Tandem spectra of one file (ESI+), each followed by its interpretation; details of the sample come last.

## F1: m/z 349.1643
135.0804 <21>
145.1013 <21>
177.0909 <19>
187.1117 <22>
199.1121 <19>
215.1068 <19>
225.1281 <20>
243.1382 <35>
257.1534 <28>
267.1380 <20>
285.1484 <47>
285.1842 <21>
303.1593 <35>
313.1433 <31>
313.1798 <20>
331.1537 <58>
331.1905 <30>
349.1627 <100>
Unassigned. RT = 359 s

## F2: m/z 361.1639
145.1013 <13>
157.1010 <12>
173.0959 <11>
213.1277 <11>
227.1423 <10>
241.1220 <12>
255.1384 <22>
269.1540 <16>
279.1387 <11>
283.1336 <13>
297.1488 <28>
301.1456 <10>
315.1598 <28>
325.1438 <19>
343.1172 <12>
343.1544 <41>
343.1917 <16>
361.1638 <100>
Assigned ions: 343.1544 C20H23O5+, 325.1438 C20H21O4+, 315.1598 C19H23O4+, 297.1488 C19H21O3+, 269.1540 C18H21O2+, 255.1384 C17H19O2+. Ion formula C20H25O6+; adduct and structure open. Confidence 1.00. RT = 359 s

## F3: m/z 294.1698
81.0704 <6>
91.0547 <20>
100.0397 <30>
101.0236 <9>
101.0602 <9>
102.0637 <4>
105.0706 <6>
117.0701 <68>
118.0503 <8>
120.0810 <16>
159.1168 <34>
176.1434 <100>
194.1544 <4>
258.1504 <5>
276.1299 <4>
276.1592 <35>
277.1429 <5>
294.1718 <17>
Peaks explained: 276.1592 C16H22NO3+, 176.1434 C12H18N+, 117.0701 C9H9+. Ion formula C16H24NO4+; adduct and structure open. Confidence 1.00. RT = 365 s

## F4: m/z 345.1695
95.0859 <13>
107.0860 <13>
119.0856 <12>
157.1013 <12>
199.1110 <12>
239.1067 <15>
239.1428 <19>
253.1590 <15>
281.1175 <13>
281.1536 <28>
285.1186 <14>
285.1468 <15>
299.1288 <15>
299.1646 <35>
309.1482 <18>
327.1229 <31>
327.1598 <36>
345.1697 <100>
Ion formula C20H25O5+; adduct and structure open. Confidence 1.00. RT = 365 s

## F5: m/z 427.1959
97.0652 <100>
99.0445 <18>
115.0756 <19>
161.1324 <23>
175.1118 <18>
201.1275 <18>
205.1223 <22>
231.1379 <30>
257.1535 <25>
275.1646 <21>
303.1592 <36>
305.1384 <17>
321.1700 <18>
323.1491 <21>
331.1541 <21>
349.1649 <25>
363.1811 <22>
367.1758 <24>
Ion formula probably C21H31O9+. Confidence 0.90. RT = 366 s

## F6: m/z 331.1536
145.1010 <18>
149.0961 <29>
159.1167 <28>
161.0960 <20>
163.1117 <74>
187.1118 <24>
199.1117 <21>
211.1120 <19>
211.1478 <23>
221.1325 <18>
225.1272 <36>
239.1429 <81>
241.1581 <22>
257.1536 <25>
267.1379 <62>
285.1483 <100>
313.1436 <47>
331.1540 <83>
Assigned ions: 285.1483 C18H21O3+, 239.1429 C17H19O+. Ion formula C19H23O5+; adduct and structure open. Confidence 1.00. RT = 366 s

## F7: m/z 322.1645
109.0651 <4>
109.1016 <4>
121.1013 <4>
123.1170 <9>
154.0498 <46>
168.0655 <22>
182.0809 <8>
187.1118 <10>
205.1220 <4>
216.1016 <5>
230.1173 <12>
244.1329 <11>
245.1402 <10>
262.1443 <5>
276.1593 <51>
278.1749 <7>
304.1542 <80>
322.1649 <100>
Main product ions: 304.1542 C17H22NO4+, 276.1593 C16H22NO3+, 244.1329 C15H18NO2+, 230.1173 C14H16NO2+, 168.0655 C8H10NO3+, 154.0498 C7H8NO3+. C17H24NO5+; most likely C17H23NO5 as [M+H]+. No structure assigned. Confidence 0.99. RT = 367 s

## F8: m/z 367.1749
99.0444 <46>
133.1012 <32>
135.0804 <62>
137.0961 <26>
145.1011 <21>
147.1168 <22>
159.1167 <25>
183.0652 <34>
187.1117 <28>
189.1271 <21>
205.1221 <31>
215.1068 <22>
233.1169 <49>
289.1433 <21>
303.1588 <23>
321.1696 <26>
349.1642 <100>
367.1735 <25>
Main product ions: 349.1642 C19H25O6+, 233.1169 C14H17O3+, 183.0652 C9H11O4+, 99.0444 C5H7O2+. Ion formula C19H27O7+; adduct and structure open. Confidence 1.00. May be an in-source fragment of F5. RT = 368 s

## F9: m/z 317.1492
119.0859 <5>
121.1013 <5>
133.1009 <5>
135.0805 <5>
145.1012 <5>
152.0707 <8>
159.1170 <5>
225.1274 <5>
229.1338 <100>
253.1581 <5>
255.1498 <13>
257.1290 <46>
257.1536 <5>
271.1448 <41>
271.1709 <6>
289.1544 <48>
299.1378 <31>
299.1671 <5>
Peaks explained: 289.1544 C16H21N2O3+, 271.1448 C16H19N2O2+, 257.1290 C15H17N2O2+, 255.1498 C16H19N2O+, 229.1338 C14H17N2O+, 152.0707 C8H10NO2+. Ion formula C17H21N2O4+; adduct and structure open. Confidence 0.99. RT = 369 s

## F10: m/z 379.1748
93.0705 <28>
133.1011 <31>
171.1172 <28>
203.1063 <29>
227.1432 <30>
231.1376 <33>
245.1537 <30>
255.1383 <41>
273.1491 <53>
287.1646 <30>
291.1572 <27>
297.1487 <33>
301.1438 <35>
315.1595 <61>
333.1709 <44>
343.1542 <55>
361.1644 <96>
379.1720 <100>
Not annotated. RT = 370 s

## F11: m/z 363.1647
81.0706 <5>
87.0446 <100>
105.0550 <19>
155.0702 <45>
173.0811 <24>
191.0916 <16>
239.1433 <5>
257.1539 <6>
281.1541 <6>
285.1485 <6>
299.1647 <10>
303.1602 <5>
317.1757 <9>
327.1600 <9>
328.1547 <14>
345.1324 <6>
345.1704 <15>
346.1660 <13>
Fragments: 191.0916 C8H15O5+, 173.0811 C8H13O4+, 155.0702 C8H11O3+, 105.0550 C4H9O3+, 87.0446 C4H7O2+, 81.0706 C6H9+. C16H27O9+; most likely C16H26O9 as [M+H]+. No structure assigned. Class: Carboxylic acids and derivatives. Confidence 0.95. RT = 371 s.
Possible structures for C16H26O9 [M+H]+ (probability): CC(O)CC(=O)OC(C)CC(=O)OC(C)CC(=O)OC(C)CC(=O)O, p=0.50 | something else, p=0.50

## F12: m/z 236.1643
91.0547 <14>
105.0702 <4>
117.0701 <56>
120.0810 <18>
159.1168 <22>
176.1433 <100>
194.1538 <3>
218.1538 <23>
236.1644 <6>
Peaks explained: 218.1538 C14H20NO+, 176.1433 C12H18N+, 159.1168 C12H15+, 120.0810 C8H10N+, 117.0701 C9H9+, 91.0547 C7H7+. C14H22NO2+; most likely C14H21NO2 as [M+H]+. No structure assigned. Confidence 0.99. RT = 371 s

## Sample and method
Source given for the study: environmental samples
Mass spectrometer: Q Exactive
Preparation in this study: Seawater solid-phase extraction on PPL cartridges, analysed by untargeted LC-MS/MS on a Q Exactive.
Extract: PPL solid-phase extraction
Material: coastal sea water DOM
Title: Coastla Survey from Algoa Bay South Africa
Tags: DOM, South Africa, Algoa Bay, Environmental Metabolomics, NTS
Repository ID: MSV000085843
